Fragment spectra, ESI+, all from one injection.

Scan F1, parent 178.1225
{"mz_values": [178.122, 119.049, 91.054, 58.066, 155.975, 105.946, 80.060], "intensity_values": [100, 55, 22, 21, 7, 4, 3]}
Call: The ion is C11H16NO+. Elutes at 1.8 min.
Structure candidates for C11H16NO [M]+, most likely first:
  (3-formylphenyl)methyl-trimethylazanium, C[N+](C)(C)Cc1cccc(C=O)c1, p=0.18
  (2-formylphenyl)methyl-trimethylazanium, C[N+](C)(C)Cc1ccccc1C=O, p=0.18
  trimethyl(phenacyl)azanium, C[N+](C)(C)CC(=O)c1ccccc1, p=0.16
  (4-formylphenyl)methyl-trimethylazanium, C[N+](C)(C)Cc1ccc(C=O)cc1, p=0.04
  none of these, p=0.44
Fragment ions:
  58.066 C3H8N+
  91.054 C7H7+
  119.049 C8H7O+
  178.122 C11H16NO+ (precursor)

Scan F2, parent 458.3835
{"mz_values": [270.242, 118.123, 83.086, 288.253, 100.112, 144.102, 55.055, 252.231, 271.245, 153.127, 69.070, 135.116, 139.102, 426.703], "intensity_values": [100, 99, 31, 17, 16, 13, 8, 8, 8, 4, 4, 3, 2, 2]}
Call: The ion is C26H52NO5+. Likely class: Fatty Acyls. Elutes at 10.7 min.
Fragment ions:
  55.055 C4H7+
  83.086 C6H11+
  100.112 C6H14N+
  118.123 C6H16NO+
  144.102 C7H14NO2+
  252.231 C16H30NO+
  270.242 C16H32NO2+
  288.253 C16H34NO3+

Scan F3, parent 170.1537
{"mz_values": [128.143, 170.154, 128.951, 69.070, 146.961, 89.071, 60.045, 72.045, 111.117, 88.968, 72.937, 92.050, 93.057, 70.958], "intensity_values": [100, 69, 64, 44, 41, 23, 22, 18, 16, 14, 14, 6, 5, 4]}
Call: The ion is C10H20NO+. Elutes at 5.8 min.
Fragment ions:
  60.045 C2H6NO+
  69.070 C5H9+
  72.045 C3H6NO+
  111.117 C8H15+
  128.143 C8H18N+
  170.154 C10H20NO+ (precursor)

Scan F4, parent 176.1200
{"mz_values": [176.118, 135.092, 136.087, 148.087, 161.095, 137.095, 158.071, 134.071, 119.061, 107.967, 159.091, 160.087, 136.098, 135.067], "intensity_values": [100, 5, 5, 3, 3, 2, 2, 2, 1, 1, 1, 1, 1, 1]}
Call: The ion is C10H14N3+. Elutes at 5.9 min.
Fragment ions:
  119.061 C7H7N2+
  134.071 C7H8N3+
  135.092 C8H11N2+
  136.087 C7H10N3+
  137.095 C7H11N3+•
  148.087 C8H10N3+
  159.091 C10H11N2+
  160.087 C9H10N3+
  161.095 C9H11N3+•
  176.118 C10H14N3+ (precursor)

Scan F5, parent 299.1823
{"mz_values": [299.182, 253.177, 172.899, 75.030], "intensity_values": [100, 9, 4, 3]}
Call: Likely formula C14H28O5 ([M+Na]+, ion C14H28NaO5+). This ion alone may not settle the call. Elutes at 2.5 min.
Fragment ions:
  253.177 C13H26NaO3+
  299.182 C14H28NaO5+ (precursor)

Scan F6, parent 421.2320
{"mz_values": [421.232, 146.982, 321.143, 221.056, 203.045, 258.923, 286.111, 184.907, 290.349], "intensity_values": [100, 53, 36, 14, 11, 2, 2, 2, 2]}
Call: Likely formula C18H39O7P ([M+Na]+, ion C18H39NaO7P+). Likely class: Organic phosphoric acids and derivatives. Elutes at 2.6 min.
Fragment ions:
  146.982 C2H5NaO4P+
  203.045 C6H13NaO4P+
  221.056 C6H15NaO5P+
  321.143 C12H27NaO6P+
  421.232 C18H39NaO7P+ (precursor)

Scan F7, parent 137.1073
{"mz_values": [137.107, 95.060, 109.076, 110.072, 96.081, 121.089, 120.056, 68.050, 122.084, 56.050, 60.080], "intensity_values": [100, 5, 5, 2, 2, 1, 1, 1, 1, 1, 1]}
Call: The ion is C8H13N2+. Elutes at 5.8 min.
Fragment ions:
  56.050 C3H6N+
  60.080 C3H10N+
  68.050 C4H6N+
  95.060 C5H7N2+
  96.081 C6H10N+
  109.076 C6H9N2+
  121.089 C8H11N+•
  122.084 C7H10N2+•
  137.107 C8H13N2+ (precursor)

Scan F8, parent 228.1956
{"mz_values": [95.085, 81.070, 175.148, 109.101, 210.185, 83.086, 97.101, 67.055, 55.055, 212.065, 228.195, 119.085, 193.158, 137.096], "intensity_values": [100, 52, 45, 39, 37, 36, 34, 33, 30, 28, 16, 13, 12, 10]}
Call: The ion is C13H26NO2+. Elutes at 2.3 min.
Fragment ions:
  55.055 C4H7+
  67.055 C5H7+
  81.070 C6H9+
  83.086 C6H11+
  95.085 C7H11+
  97.101 C7H13+
  109.101 C8H13+
  119.085 C9H11+
  175.148 C13H19+
  193.158 C13H21O+
  210.185 C13H24NO+
  228.195 C13H26NO2+ (precursor)

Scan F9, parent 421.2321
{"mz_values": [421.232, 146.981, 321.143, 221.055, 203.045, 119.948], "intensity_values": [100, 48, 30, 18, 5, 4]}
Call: Likely formula C18H39O7P ([M+Na]+, ion C18H39NaO7P+). Likely class: Organic phosphoric acids and derivatives. Elutes at 10.6 min.
Structure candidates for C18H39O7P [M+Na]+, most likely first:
  Tri(butoxyethyl)phosphate, CCCCOCCOP(=O)(OCCOCCCC)OCCOCCCC, p=0.10
  none of these, p=0.90
Fragment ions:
  146.981 C2H5NaO4P+
  203.045 C6H13NaO4P+
  221.055 C6H15NaO5P+
  321.143 C12H27NaO6P+
  421.232 C18H39NaO7P+ (precursor)

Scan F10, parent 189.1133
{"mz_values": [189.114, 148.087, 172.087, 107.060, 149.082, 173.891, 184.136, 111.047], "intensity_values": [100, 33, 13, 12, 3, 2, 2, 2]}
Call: The ion is C10H13N4+. Possibly formed in the source. Elutes at 5.9 min.
Fragment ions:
  107.060 C6H7N2+
  148.087 C8H10N3+
  149.082 C7H9N4+
  172.087 C10H10N3+
  189.114 C10H13N4+ (precursor)

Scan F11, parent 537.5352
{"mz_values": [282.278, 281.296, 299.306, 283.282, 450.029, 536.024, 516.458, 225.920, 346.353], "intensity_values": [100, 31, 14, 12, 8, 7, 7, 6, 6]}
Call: Likely formula C34H68N2O2 ([M+H]+, ion C34H69N2O2+). Likely class: Fatty Acyls. Elutes at 5.0 min.
Structure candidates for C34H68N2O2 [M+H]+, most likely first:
  N-[2-(hexadecanoylamino)ethyl]hexadecanamide, CCCCCCCCCCCCCCCC(=O)NCCNC(=O)CCCCCCCCCCCCCCC, p=0.57
  none of these, p=0.43
Fragment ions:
  281.296 C18H37N2+
  282.278 C18H36NO+
  299.306 C18H39N2O+

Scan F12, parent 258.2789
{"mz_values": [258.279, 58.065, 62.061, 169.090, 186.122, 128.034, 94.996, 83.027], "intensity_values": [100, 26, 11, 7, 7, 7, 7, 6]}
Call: The ion is C16H36NO+. Elutes at 2.5 min.
Fragment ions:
  58.065 C3H8N+
  62.061 C2H8NO+
  258.279 C16H36NO+ (precursor)

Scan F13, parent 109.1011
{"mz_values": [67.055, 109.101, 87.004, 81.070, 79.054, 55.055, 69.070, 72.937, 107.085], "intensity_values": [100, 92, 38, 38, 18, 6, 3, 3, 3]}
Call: The ion is C8H13+. Elutes at 10.0 min.
Fragment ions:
  55.055 C4H7+
  67.055 C5H7+
  79.054 C6H7+
  81.070 C6H9+
  109.101 C8H13+ (precursor)

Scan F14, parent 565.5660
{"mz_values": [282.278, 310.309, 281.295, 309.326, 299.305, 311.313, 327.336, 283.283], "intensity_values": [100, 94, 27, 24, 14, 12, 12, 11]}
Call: Likely formula C36H72N2O2 ([M+H]+, ion C36H73N2O2+). Likely class: Fatty Acyls. Elutes at 3.7 min.
Structure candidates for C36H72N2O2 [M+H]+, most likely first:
  N-[2-(hexadecanoylamino)ethyl]octadecanamide, CCCCCCCCCCCCCCCCCC(=O)NCCNC(=O)CCCCCCCCCCCCCCC, p=0.56
  none of these, p=0.44
Fragment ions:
  281.295 C18H37N2+
  282.278 C18H36NO+
  299.305 C18H39N2O+
  309.326 C20H41N2+
  310.309 C20H40NO+
  327.336 C20H43N2O+

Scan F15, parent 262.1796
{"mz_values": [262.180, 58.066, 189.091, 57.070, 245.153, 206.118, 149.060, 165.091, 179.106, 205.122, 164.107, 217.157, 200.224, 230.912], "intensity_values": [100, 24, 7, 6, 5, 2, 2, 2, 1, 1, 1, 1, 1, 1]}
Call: The ion is C16H24NO2+. Elutes at 5.8 min.
Fragment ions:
  57.070 C4H9+
  58.066 C3H8N+
  149.060 C9H9O2+
  164.107 C10H14NO+
  165.091 C10H13O2+
  179.106 C11H15O2+
  189.091 C12H13O2+
  205.122 C13H17O2+
  206.118 C12H16NO2+
  245.153 C16H21O2+
  262.180 C16H24NO2+ (precursor)

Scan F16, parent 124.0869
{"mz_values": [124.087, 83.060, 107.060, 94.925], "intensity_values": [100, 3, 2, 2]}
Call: The ion is C6H10N3+. Elutes at 4.8 min.
Fragment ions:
  83.060 C4H7N2+
  107.060 C6H7N2+
  124.087 C6H10N3+ (precursor)

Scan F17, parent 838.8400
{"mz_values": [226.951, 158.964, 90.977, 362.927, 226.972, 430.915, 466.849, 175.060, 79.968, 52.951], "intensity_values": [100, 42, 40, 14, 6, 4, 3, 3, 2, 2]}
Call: No annotation. Elutes at 5.9 min.

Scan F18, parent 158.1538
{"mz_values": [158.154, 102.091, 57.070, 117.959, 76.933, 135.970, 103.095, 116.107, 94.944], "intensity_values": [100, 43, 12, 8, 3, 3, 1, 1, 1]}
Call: Likely formula C9H19NO ([M+H]+, ion C9H20NO+). Elutes at 2.3 min.
Fragment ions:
  57.070 C4H9+
  102.091 C5H12NO+
  158.154 C9H20NO+ (precursor)

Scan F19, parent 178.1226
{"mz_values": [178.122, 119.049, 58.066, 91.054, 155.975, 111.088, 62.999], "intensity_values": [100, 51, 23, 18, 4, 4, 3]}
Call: The ion is C11H16NO+. Elutes at 9.8 min.
Structure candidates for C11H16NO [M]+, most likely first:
  (3-formylphenyl)methyl-trimethylazanium, C[N+](C)(C)Cc1cccc(C=O)c1, p=0.18
  (2-formylphenyl)methyl-trimethylazanium, C[N+](C)(C)Cc1ccccc1C=O, p=0.18
  trimethyl(phenacyl)azanium, C[N+](C)(C)CC(=O)c1ccccc1, p=0.16
  (4-formylphenyl)methyl-trimethylazanium, C[N+](C)(C)Cc1ccc(C=O)cc1, p=0.04
  none of these, p=0.44
Fragment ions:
  58.066 C3H8N+
  91.054 C7H7+
  119.049 C8H7O+
  178.122 C11H16NO+ (precursor)

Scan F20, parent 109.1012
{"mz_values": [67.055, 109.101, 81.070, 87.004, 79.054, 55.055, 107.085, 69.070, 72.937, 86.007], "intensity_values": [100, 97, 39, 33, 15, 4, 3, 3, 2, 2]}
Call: The ion is C8H13+. Elutes at 2.0 min.
Fragment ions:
  67.055 C5H7+
  79.054 C6H7+
  81.070 C6H9+
  109.101 C8H13+ (precursor)

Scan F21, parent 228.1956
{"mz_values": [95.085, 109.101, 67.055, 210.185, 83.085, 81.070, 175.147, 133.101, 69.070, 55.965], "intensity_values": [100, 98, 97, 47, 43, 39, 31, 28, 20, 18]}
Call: Likely formula C13H25NO2 ([M+H]+, ion C13H26NO2+). Elutes at 10.3 min.
Fragment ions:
  67.055 C5H7+
  69.070 C5H9+
  81.070 C6H9+
  83.085 C6H11+
  95.085 C7H11+
  109.101 C8H13+
  133.101 C10H13+
  175.147 C13H19+
  210.185 C13H24NO+

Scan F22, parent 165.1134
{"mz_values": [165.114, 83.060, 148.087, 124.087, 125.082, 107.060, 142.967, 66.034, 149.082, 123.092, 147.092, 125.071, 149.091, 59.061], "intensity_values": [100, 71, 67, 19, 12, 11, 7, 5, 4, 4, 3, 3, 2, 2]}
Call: The ion is C8H13N4+. Elutes at 5.9 min.
Fragment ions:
  66.034 C4H4N+
  83.060 C4H7N2+
  107.060 C6H7N2+
  123.092 C7H11N2+
  124.087 C6H10N3+
  125.082 C5H9N4+
  148.087 C8H10N3+
  149.082 C7H9N4+
  165.114 C8H13N4+ (precursor)

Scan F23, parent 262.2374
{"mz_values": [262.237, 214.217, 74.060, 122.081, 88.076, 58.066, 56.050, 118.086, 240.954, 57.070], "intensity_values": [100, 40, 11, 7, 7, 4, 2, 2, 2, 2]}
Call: The ion is C14H32NO3+. Elutes at 10.2 min.
Fragment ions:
  56.050 C3H6N+
  57.070 C4H9+
  58.066 C3H8N+
  74.060 C3H8NO+
  88.076 C4H10NO+
  118.086 C5H12NO2+
  122.081 C4H12NO3+
  214.217 C13H28NO+
  262.237 C14H32NO3+ (precursor)

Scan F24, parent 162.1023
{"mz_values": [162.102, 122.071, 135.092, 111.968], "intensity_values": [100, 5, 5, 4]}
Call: Likely formula C9H11N3 ([M+H]+, ion C9H12N3+). Elutes at 5.8 min.
Fragment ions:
  122.071 C6H8N3+
  135.092 C8H11N2+
  162.102 C9H12N3+ (precursor)

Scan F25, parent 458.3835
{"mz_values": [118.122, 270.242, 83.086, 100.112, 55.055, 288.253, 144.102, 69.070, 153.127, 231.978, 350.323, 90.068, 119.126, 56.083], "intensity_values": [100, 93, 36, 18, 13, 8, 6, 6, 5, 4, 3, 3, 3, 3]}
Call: The ion is C26H52NO5+. Likely class: Fatty Acyls. Elutes at 2.7 min.
Fragment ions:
  55.055 C4H7+
  69.070 C5H9+
  83.086 C6H11+
  100.112 C6H14N+
  118.122 C6H16NO+
  144.102 C7H14NO2+
  153.127 C10H17O+
  270.242 C16H32NO2+
  288.253 C16H34NO3+

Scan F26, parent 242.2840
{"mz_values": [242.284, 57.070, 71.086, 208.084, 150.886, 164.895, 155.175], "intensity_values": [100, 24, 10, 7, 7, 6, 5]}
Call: The ion is C16H36N+. Likely class: Organonitrogen compounds. Elutes at 2.4 min.
Fragment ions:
  57.070 C4H9+
  71.086 C5H11+
  242.284 C16H36N+ (precursor)

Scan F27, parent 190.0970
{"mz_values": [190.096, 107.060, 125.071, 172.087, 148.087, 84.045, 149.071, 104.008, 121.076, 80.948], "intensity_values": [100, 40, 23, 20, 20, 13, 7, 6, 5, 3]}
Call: The ion is C10H12N3O+. Elutes at 5.8 min.
Fragment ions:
  84.045 C4H6NO+
  107.060 C6H7N2+
  121.076 C7H9N2+
  125.071 C6H9N2O+
  148.087 C8H10N3+
  149.071 C8H9N2O+
  172.087 C10H10N3+
  190.096 C10H12N3O+ (precursor)

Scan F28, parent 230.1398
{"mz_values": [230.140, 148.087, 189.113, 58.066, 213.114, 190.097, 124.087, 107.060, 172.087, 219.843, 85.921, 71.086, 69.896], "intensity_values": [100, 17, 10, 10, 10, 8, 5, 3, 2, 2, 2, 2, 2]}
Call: The ion is C12H16N5+. Likely class: Diazines. Elutes at 6.0 min.
Fragment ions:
  58.066 C3H8N+
  71.086 C5H11+
  107.060 C6H7N2+
  124.087 C6H10N3+
  148.087 C8H10N3+
  172.087 C10H10N3+
  189.113 C10H13N4+
  213.114 C12H13N4+
  230.140 C12H16N5+ (precursor)

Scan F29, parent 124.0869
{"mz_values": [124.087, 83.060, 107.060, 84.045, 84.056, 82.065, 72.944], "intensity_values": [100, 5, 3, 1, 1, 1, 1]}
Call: The ion is C6H10N3+. Likely class: Diazines. Elutes at 5.2 min.
Fragment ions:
  82.065 C5H8N+
  83.060 C4H7N2+
  84.056 C3H6N3+
  107.060 C6H7N2+
  124.087 C6H10N3+ (precursor)

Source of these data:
MS platform: Q Exactive
Study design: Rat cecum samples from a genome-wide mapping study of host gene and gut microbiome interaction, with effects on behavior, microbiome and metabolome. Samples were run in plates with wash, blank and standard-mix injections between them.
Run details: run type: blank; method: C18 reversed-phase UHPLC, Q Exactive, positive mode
Project: SEED - Rat Cecum
